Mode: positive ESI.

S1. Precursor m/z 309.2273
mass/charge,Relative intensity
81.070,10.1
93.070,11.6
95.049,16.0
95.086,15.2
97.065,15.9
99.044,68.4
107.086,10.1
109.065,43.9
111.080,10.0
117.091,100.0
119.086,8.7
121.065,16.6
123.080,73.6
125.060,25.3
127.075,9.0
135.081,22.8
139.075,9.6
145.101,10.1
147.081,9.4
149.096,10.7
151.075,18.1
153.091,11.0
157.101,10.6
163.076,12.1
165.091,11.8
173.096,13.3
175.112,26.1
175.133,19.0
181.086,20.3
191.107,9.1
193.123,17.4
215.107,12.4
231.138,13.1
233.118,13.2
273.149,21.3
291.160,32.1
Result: Assigned ions: 125.060 C7H9O2+, 117.091 C6H13O2+, 109.065 C7H9O+, 99.044 C5H7O2+. Ion C15H33O6+, likely [M+H]+ of C15H32O6; structure open. Estimated probability 0.94. RT 5.5 min.

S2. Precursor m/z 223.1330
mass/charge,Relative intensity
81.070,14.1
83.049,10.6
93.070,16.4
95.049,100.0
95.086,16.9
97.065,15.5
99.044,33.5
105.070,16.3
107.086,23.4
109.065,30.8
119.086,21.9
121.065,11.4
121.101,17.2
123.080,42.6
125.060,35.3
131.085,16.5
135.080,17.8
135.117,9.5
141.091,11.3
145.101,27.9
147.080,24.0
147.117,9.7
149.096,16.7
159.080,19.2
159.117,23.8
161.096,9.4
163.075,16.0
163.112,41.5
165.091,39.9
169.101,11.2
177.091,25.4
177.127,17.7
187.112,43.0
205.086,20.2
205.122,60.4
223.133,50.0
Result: Level 3: related to the [M+H-2H2O]+ ion of Dihydroartemisinin, CC1CCC2C(C)C(O)OC3OC4(C)CCC1C32OO4, with -C2H2 (-26.0157 Da). 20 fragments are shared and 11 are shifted. Ion formula C13H19O3+. Treat the relationship as a lead only. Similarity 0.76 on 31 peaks. RT 5.5 min.

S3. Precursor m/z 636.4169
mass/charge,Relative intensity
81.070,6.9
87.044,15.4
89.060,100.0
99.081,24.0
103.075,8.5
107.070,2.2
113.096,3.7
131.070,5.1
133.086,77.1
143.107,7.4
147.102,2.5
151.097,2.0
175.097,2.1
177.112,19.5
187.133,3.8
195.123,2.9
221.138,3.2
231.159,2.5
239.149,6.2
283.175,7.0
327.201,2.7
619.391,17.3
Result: Ion C28H62NO14+, likely [M+NH4]+ of C28H58O14; structure open. Estimated probability 0.99. RT 5.6 min.

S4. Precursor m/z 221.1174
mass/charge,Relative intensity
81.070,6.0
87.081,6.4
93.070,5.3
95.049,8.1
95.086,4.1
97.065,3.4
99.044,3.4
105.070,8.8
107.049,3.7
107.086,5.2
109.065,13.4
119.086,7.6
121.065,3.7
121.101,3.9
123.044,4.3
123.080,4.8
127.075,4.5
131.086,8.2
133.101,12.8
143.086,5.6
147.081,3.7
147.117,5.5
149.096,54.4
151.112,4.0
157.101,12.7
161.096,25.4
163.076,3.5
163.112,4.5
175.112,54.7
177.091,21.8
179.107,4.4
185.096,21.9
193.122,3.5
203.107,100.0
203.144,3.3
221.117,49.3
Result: The ion is C13H17O3+. Estimated probability 1.00. RT 5.6 min.

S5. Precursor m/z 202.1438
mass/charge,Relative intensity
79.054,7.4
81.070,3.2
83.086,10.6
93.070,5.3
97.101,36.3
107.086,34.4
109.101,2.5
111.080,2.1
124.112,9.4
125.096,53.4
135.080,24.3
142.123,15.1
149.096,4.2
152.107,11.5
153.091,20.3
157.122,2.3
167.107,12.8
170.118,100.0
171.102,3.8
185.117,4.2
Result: Fragment formulas: 170.118 C9H16NO2+, 125.096 C8H13O+, 97.101 C7H13+. The ion is C10H20NO3+. Estimated probability 1.00. RT 5.6 min.

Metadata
Source given for the study: environmental samples
Instrument: Q Exactive
Study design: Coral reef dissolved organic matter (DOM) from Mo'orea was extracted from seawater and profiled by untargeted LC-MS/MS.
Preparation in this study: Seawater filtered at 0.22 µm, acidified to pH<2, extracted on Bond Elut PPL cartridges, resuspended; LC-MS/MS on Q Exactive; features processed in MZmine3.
Method: Q Exactive LC-MS/MS, PPL extract
Material: seawater DOM (PPL extract)
Setting: coral reef, Mo'orea
Project: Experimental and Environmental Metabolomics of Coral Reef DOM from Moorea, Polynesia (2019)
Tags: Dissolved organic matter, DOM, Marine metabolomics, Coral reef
